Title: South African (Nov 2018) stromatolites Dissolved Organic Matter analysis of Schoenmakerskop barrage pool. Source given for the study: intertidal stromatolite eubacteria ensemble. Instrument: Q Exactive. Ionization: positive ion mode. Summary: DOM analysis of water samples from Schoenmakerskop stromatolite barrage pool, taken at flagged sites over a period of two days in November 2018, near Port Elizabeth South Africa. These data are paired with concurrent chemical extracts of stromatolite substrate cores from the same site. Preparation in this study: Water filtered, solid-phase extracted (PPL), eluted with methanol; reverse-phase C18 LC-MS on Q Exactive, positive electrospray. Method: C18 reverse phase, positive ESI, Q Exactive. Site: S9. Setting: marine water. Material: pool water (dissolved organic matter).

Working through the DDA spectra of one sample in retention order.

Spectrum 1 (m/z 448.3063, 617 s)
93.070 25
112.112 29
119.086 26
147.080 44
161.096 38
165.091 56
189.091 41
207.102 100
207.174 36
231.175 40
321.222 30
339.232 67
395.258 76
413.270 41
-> Composition C26H42NO5+; not identified further. Confidence 1.00.
Peaks:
  93.070: C7H9+
  119.086: C9H11+
  147.080: C10H11O+
  161.096: C11H13O+
  165.091: C10H13O2+
  189.091: C12H13O2+
  207.102: C12H15O3+
  207.174: C14H23O+
  231.175: C16H23O+
  321.222: C23H29O+
  339.232: C23H31O2+
  395.258: C26H35O3+ (loss of 2 H2O + NH3)
  413.270: C26H37O4+ (loss of H2O + NH3)

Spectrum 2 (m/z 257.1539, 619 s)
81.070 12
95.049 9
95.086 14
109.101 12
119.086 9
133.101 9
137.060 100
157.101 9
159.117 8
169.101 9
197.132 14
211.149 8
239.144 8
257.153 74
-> Composition C17H21O2+; not identified further. Confidence 0.99.
Peaks:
  81.070: C6H9+
  95.049: C6H7O+
  95.086: C7H11+
  109.101: C8H13+
  119.086: C9H11+
  133.101: C10H13+
  137.060: C8H9O2+
  157.101: C12H13+
  159.117: C12H15+ (loss of C5H6O2)
  169.101: C13H13+ (loss of C4H8O2)
  197.132: C15H17+ (loss of C2H4O2)
  211.149: C16H19+ (loss of CH2O2)
  257.153: C17H21O2+ precursor

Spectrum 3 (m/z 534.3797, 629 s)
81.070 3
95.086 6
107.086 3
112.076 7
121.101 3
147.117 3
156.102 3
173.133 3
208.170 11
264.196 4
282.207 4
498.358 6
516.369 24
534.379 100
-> Composition C31H52NO6+; not identified further. Confidence 0.97.
Peaks:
  81.070: C6H9+
  95.086: C7H11+
  107.086: C8H11+
  112.076: C6H10NO+
  121.101: C9H13+
  147.117: C11H15+
  156.102: C8H14NO2+
  173.133: C13H17+
  208.170: C13H22NO+
  264.196: C16H26NO2+
  282.207: C16H28NO3+
  498.358: C31H48NO4+ (loss of 2 H2O)
  516.369: C31H50NO5+ (loss of H2O)
  534.379: C31H52NO6+ precursor

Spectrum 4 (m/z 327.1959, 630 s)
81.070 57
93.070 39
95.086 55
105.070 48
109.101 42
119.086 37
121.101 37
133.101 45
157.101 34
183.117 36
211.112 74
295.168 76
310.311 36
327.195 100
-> Composition C21H27O3+; not identified further. Confidence 1.00.
Peaks:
  81.070: C6H9+
  93.070: C7H9+
  95.086: C7H11+
  105.070: C8H9+
  109.101: C8H13+
  119.086: C9H11+
  121.101: C9H13+
  133.101: C10H13+
  157.101: C12H13+
  183.117: C14H15+
  211.112: C15H15O+
  295.168: C20H23O2+ (loss of CH4O)
  327.195: C21H27O3+ precursor

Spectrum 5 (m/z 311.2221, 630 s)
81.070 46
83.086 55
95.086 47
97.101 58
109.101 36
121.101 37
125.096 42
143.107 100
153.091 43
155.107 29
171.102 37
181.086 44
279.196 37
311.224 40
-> Composition C18H31O4+; not identified further. Confidence 1.00.
Peaks:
  81.070: C6H9+
  83.086: C6H11+
  95.086: C7H11+
  97.101: C7H13+
  109.101: C8H13+
  121.101: C9H13+
  125.096: C8H13O+
  143.107: C8H15O2+
  153.091: C9H13O2+
  155.107: C9H15O2+
  171.102: C9H15O3+
  181.086: C10H13O3+
  279.196: C17H27O3+ (loss of CH4O)
  311.224: C18H31O4+ precursor

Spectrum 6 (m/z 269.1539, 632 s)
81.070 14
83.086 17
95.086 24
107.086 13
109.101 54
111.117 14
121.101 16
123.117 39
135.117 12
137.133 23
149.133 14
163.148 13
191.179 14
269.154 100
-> Composition C18H21O2+; not identified further. Confidence 0.97.
Peaks:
  81.070: C6H9+
  83.086: C6H11+
  95.086: C7H11+
  107.086: C8H11+
  109.101: C8H13+
  111.117: C8H15+
  121.101: C9H13+
  123.117: C9H15+
  135.117: C10H15+
  137.133: C10H17+
  149.133: C11H17+
  269.154: C18H21O2+ precursor

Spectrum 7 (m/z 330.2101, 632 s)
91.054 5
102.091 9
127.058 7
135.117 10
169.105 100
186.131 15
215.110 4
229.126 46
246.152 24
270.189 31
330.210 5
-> C17H32NO3S+; most likely C17H31NO3S as [M+H]+. No structure assigned. Likely class: Carboxylic acids and derivatives. Confidence 0.92.
Peaks:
  91.054: C7H7+
  102.091: C5H12NO+
  127.058: C7H11S+
  135.117: C10H15+
  169.105: C10H17S+
  186.131: C10H20NS+
  215.110: C11H19O2S+
  229.126: C12H21O2S+
  246.152: C12H24NO2S+ (loss of C5H8O)
  270.189: C15H28NOS+ (loss of C2H4O2)
  330.210: C17H32NO3S+ precursor

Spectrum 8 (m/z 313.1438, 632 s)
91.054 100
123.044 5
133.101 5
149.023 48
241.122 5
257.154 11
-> Composition C19H21O4+; not identified further. Likely class: Benzene and substituted derivatives. Confidence 1.00.
Peaks:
  91.054: C7H7+
  123.044: C7H7O2+
  133.101: C10H13+
  149.023: C8H5O3+
  241.122: C16H17O2+ (loss of C3H4O2)
  257.154: C17H21O2+ (loss of C2O2)

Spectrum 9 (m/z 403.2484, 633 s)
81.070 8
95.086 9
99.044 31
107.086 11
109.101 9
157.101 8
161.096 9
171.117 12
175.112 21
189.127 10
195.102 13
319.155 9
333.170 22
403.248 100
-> Composition C24H35O5+; not identified further. Confidence 1.00.
Peaks:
  81.070: C6H9+
  95.086: C7H11+
  99.044: C5H7O2+
  107.086: C8H11+
  109.101: C8H13+
  157.101: C12H13+
  161.096: C11H13O+
  171.117: C13H15+
  175.112: C12H15O+
  189.127: C13H17O+
  195.102: C11H15O3+
  319.155: C18H23O5+ (loss of C6H12)
  333.170: C19H25O5+ (loss of C5H10)
  403.248: C24H35O5+ precursor

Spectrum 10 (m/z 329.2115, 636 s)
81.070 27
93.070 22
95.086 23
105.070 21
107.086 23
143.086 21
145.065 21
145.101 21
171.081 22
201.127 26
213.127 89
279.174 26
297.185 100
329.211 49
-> Composition C21H29O3+; not identified further. Confidence 1.00.
Peaks:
  81.070: C6H9+
  93.070: C7H9+
  95.086: C7H11+
  105.070: C8H9+
  107.086: C8H11+
  143.086: C11H11+
  145.065: C10H9O+
  145.101: C11H13+
  171.081: C12H11O+
  201.127: C14H17O+
  213.127: C15H17O+
  279.174: C20H23O+ (loss of CH6O2)
  297.185: C20H25O2+ (loss of CH4O)
  329.211: C21H29O3+ precursor

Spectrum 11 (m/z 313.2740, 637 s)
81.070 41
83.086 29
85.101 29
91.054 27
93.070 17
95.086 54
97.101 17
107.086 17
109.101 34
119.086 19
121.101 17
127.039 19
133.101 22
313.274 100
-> Composition C19H37O3+; not identified further. Confidence 1.00.
Peaks:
  81.070: C6H9+
  83.086: C6H11+
  85.101: C6H13+
  91.054: C7H7+
  93.070: C7H9+
  95.086: C7H11+
  97.101: C7H13+
  107.086: C8H11+
  109.101: C8H13+
  119.086: C9H11+
  121.101: C9H13+
  133.101: C10H13+
  313.274: C19H37O3+ precursor

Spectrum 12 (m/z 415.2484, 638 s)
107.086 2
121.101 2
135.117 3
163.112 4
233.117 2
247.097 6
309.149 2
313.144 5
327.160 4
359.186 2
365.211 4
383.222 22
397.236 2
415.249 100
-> Composition C25H35O5+; not identified further. Confidence 0.99.
Peaks:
  107.086: C8H11+
  121.101: C9H13+
  135.117: C10H15+
  163.112: C11H15O+
  233.117: C14H17O3+
  247.097: C14H15O4+
  313.144: C19H21O4+
  327.160: C20H23O4+ (loss of C5H12O)
  359.186: C21H27O5+ (loss of C4H8)
  365.211: C24H29O3+ (loss of CH6O2)
  383.222: C24H31O4+ (loss of CH4O)
  415.249: C25H35O5+ precursor

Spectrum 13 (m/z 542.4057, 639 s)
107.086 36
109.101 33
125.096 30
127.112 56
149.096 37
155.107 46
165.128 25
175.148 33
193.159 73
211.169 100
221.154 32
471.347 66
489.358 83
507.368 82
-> C30H56NO7+; most likely C30H52O7 as [M+NH4]+. No structure assigned. Likely class: Prenol lipids. Confidence 0.97.
Peaks:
  107.086: C8H11+
  109.101: C8H13+
  125.096: C8H13O+
  127.112: C8H15O+
  149.096: C10H13O+
  155.107: C9H15O2+
  165.128: C11H17O+
  175.148: C13H19+
  193.159: C13H21O+
  211.169: C13H23O2+
  221.154: C14H21O2+
  471.347: C30H47O4+ (loss of H9NO3)
  489.358: C30H49O5+ (loss of 2 H2O + NH3)
  507.368: C30H51O6+ (loss of H2O + NH3)

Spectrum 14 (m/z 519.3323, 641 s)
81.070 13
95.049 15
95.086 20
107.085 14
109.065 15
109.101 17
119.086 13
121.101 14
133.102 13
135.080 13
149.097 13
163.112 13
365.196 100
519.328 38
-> Composition C30H47O7+; not identified further. Confidence 1.00.
Peaks:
  81.070: C6H9+
  95.049: C6H7O+
  95.086: C7H11+
  107.085: C8H11+
  109.065: C7H9O+
  109.101: C8H13+
  119.086: C9H11+
  121.101: C9H13+
  133.102: C10H13+
  135.080: C9H11O+
  149.097: C10H13O+
  163.112: C11H15O+
  365.196: C20H29O6+
  519.328: C30H47O7+ precursor

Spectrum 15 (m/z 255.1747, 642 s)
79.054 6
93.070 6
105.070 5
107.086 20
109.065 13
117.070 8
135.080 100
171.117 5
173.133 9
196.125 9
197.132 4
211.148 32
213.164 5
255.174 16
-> Composition C18H23O+; not identified further. Confidence 0.99.
Peaks:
  79.054: C6H7+
  93.070: C7H9+
  105.070: C8H9+
  107.086: C8H11+
  109.065: C7H9O+
  117.070: C9H9+
  135.080: C9H11O+
  171.117: C13H15+ (loss of C5H8O)
  173.133: C13H17+ (loss of C5H6O)
  197.132: C15H17+ (loss of C3H6O)
  211.148: C16H19+ (loss of C2H4O)
  213.164: C16H21+ (loss of C2H2O)
  255.174: C18H23O+ precursor

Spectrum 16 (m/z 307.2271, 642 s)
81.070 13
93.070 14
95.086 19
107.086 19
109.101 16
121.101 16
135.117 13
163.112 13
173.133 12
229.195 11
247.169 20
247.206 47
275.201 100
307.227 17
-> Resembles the [M+H-2H2O]+ spectrum of FA 18:2;O3 (m/z 293.2111); the precursor differs by +CH2. That gives C19H31O3+. Likely change: one more CH2 (methylated form or homolog). The formula is firmer than the structure.
Peaks:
  81.070: C6H9+
  93.070: C7H9+
  95.086: C7H11+
  107.086: C8H11+
  109.101: C8H13+
  121.101: C9H13+
  135.117: C10H15+
  163.112: C11H15O+
  173.133: C13H17+
  229.195: C17H25+ (loss of C2H6O3)
  247.206: C17H27O+ (loss of C2H4O2)
  275.201: C18H27O2+ (loss of CH4O)
  307.227: C19H31O3+ precursor

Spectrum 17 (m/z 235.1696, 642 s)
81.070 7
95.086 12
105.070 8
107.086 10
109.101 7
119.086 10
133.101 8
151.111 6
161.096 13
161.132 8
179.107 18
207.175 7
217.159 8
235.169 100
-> Composition C15H23O2+; not identified further. Confidence 1.00.
Peaks:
  81.070: C6H9+
  95.086: C7H11+
  105.070: C8H9+
  107.086: C8H11+
  109.101: C8H13+
  119.086: C9H11+
  133.101: C10H13+
  151.111: C10H15O+ (loss of C5H8O)
  161.096: C11H13O+ (loss of C4H10O)
  161.132: C12H17+ (loss of C3H6O2)
  179.107: C11H15O2+ (loss of C4H8)
  207.175: C14H23O+ (loss of CO)
  217.159: C15H21O+ (loss of H2O)
  235.169: C15H23O2+ precursor

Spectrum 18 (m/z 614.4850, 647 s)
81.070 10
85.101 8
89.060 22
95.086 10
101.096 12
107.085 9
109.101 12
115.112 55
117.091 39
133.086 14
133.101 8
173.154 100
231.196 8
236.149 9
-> C31H68NO10+; most likely C31H64O10 as [M+NH4]+. No structure assigned. Likely class: Organooxygen compounds. Confidence 0.91.
Peaks:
  81.070: C6H9+
  85.101: C6H13+
  89.060: C4H9O2+
  95.086: C7H11+
  101.096: C6H13O+
  107.085: C8H11+
  109.101: C8H13+
  115.112: C7H15O+
  117.091: C6H13O2+
  133.086: C6H13O3+
  133.101: C10H13+
  173.154: C10H21O2+
  231.196: C13H27O3+
  236.149: C10H22NO5+
Possible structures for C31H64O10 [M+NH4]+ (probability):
  43% CCCCOCC(C)OCC(C)OCC(C)OCC(C)OCC(C)OCC(C)OCC(C)OCC(C)OCC(C)O
  14% CCCCOC(C)COC(C)COC(C)COC(C)COC(C)COC(C)COC(C)COC(C)COC(C)CO
  43% something else

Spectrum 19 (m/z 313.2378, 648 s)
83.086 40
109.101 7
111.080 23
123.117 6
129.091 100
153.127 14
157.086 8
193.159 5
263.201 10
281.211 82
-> C18H33O4+; most likely C18H32O4 as [M+H]+. No structure assigned. Confidence 0.86.
Peaks:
  83.086: C6H11+
  109.101: C8H13+
  111.080: C7H11O+
  123.117: C9H15+
  129.091: C7H13O2+
  153.127: C10H17O+
  157.086: C8H13O3+
  193.159: C13H21O+
  263.201: C17H27O2+ (loss of CH6O2)
  281.211: C17H29O3+ (loss of CH4O)

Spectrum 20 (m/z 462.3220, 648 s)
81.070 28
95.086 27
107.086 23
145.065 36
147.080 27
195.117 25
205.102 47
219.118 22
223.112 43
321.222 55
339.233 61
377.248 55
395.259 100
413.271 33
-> C27H44NO5+; most likely C27H40O5 as [M+NH4]+. No structure assigned. Confidence 0.91.
Peaks:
  81.070: C6H9+
  95.086: C7H11+
  107.086: C8H11+
  145.065: C10H9O+
  147.080: C10H11O+
  195.117: C15H15+
  205.102: C16H13+
  219.118: C17H15+
  223.112: C16H15O+
  377.248: C26H33O2+ (loss of CH11NO3)
  395.259: C26H35O3+ (loss of CH9NO2)

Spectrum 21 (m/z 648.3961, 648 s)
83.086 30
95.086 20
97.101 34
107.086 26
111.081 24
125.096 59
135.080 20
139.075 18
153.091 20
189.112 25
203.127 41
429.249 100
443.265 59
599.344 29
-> C32H58NO12+; most likely C32H54O12 as [M+NH4]+. No structure assigned. Confidence 0.96.
Peaks:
  83.086: C6H11+
  95.086: C7H11+
  97.101: C7H13+
  107.086: C8H11+
  111.081: C7H11O+
  125.096: C8H13O+
  135.080: C9H11O+
  139.075: C8H11O2+
  153.091: C9H13O2+
  189.112: C9H17O4+
  203.127: C10H19O4+
  429.249: C22H37O8+
  443.265: C23H39O8+
  599.344: C31H51O11+ (loss of CH7NO)

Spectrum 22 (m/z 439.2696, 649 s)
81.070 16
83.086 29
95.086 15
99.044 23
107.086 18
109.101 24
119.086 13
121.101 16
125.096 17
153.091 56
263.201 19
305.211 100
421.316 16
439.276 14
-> Composition C24H39O7+; not identified further. Confidence 0.95.
Peaks:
  81.070: C6H9+
  83.086: C6H11+
  95.086: C7H11+
  99.044: C5H7O2+
  107.086: C8H11+
  109.101: C8H13+
  119.086: C9H11+
  121.101: C9H13+
  125.096: C8H13O+
  153.091: C9H13O2+
  263.201: C17H27O2+
  305.211: C19H29O3+

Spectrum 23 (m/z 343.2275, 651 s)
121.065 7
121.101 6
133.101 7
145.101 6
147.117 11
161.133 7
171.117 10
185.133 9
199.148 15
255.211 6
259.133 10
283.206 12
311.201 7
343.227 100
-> Composition C22H31O3+; not identified further. Confidence 1.00.
Peaks:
  121.065: C8H9O+
  121.101: C9H13+
  133.101: C10H13+
  145.101: C11H13+
  147.117: C11H15+
  161.133: C12H17+
  171.117: C13H15+
  185.133: C14H17+
  199.148: C15H19+
  255.211: C19H27+ (loss of C3H4O3)
  259.133: C16H19O3+ (loss of C6H12)
  283.206: C20H27O+ (loss of C2H4O2)
  311.201: C21H27O2+ (loss of CH4O)
  343.227: C22H31O3+ precursor

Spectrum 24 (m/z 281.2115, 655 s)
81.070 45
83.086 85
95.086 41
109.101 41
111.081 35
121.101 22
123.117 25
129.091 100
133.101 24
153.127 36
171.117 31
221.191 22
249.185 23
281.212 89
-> Composition C17H29O3+; not identified further. Confidence 1.00.
Peaks:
  81.070: C6H9+
  83.086: C6H11+
  95.086: C7H11+
  109.101: C8H13+
  111.081: C7H11O+
  121.101: C9H13+
  123.117: C9H15+
  129.091: C7H13O2+
  133.101: C10H13+
  153.127: C10H17O+
  221.191: C15H25O+ (loss of C2H4O2)
  249.185: C16H25O2+ (loss of CH4O)
  281.212: C17H29O3+ precursor

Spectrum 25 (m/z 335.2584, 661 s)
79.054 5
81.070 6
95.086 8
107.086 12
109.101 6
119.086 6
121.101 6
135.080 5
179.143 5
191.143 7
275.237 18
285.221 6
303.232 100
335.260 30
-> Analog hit: 6-Oxocativic acid | CC1=CC(=O)C2C(C)(C)CCCC2(C)C1CCC(C)CC(=O)O | [M+H]+ | delta +14.0157 | +CH2. Likely C21H34O3, observed as [M+H]+. Likely change: one more CH2 (methylated form or homolog). The formula is firmer than the structure.
Peaks:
  79.054: C6H7+
  81.070: C6H9+
  95.086: C7H11+
  107.086: C8H11+
  109.101: C8H13+
  119.086: C9H11+
  121.101: C9H13+
  135.080: C9H11O+
  179.143: C12H19O+
  191.143: C13H19O+
  275.237: C19H31O+ (loss of C2H4O2)
  285.221: C20H29O+ (loss of CH6O2)
  303.232: C20H31O2+ (loss of CH4O)
  335.260: C21H35O3+ precursor

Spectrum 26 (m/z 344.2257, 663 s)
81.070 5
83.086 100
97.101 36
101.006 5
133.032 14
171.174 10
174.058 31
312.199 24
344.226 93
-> Composition C18H34NO3S+; not identified further. Likely class: Carboxylic acids and derivatives. Confidence 0.99.
Peaks:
  81.070: C6H9+
  83.086: C6H11+
  97.101: C7H13+
  101.006: C4H5OS+
  133.032: C5H9O2S+
  171.174: C11H23O+
  174.058: C7H12NO2S+
  312.199: C17H30NO2S+ (loss of CH4O)
  344.226: C18H34NO3S+ precursor

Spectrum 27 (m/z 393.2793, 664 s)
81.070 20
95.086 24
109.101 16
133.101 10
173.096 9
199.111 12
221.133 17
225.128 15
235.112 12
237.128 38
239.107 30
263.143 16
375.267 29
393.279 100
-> Composition C27H37O2+; not identified further. Confidence 0.97.
Peaks:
  81.070: C6H9+
  95.086: C7H11+
  109.101: C8H13+
  133.101: C10H13+
  173.096: C12H13O+
  199.111: C14H15O+
  221.133: C17H17+
  225.128: C16H17O+
  235.112: C17H15O+
  237.128: C17H17O+
  239.107: C16H15O2+
  263.143: C19H19O+
  375.267: C27H35O+ (loss of H2O)
  393.279: C27H37O2+ precursor

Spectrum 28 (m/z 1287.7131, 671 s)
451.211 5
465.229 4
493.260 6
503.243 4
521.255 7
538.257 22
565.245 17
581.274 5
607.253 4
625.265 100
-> No annotation.

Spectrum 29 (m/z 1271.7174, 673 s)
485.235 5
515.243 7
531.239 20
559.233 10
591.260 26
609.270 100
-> No annotation.

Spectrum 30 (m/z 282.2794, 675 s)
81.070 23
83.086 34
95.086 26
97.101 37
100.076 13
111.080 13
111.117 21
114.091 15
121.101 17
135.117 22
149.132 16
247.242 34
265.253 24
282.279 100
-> Composition C18H36NO+; not identified further. Likely class: Fatty Acyls. May be an in-source fragment. Confidence 1.00.
Peaks:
  81.070: C6H9+
  83.086: C6H11+
  95.086: C7H11+
  97.101: C7H13+
  100.076: C5H10NO+
  111.080: C7H11O+
  111.117: C8H15+
  114.091: C6H12NO+
  121.101: C9H13+
  135.117: C10H15+
  149.132: C11H17+
  247.242: C18H31+ (loss of H2O + NH3)
  265.253: C18H33O+ (loss of NH3)
  282.279: C18H36NO+ precursor

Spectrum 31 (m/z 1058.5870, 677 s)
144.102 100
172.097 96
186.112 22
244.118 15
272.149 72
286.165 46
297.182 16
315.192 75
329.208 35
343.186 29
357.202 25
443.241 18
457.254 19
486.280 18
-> C49H84N7O18+; most likely C49H80N6O18 as [M+NH4]+. No structure assigned. Likely class: Peptidomimetics. Confidence 0.97.
Peaks:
  144.102: C7H14NO2+
  172.097: C8H14NO3+
  186.112: C9H16NO3+
  244.118: C11H18NO5+
  272.149: C13H22NO5+
  286.165: C14H24NO5+
  343.186: C16H27N2O6+
  357.202: C17H29N2O6+
  443.241: C22H31N6O4+

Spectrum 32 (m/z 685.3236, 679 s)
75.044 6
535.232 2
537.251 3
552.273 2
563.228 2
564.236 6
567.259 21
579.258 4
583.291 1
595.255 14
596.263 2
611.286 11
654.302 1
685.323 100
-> Not annotated.

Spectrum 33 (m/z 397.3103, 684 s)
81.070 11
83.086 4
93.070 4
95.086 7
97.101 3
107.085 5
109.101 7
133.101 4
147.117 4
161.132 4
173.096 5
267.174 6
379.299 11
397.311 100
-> Composition C27H41O2+; not identified further. Confidence 0.98.
Peaks:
  81.070: C6H9+
  83.086: C6H11+
  93.070: C7H9+
  95.086: C7H11+
  97.101: C7H13+
  107.085: C8H11+
  109.101: C8H13+
  133.101: C10H13+
  147.117: C11H15+
  161.132: C12H17+
  173.096: C12H13O+
  267.174: C19H23O+
  379.299: C27H39O+ (loss of H2O)
  397.311: C27H41O2+ precursor
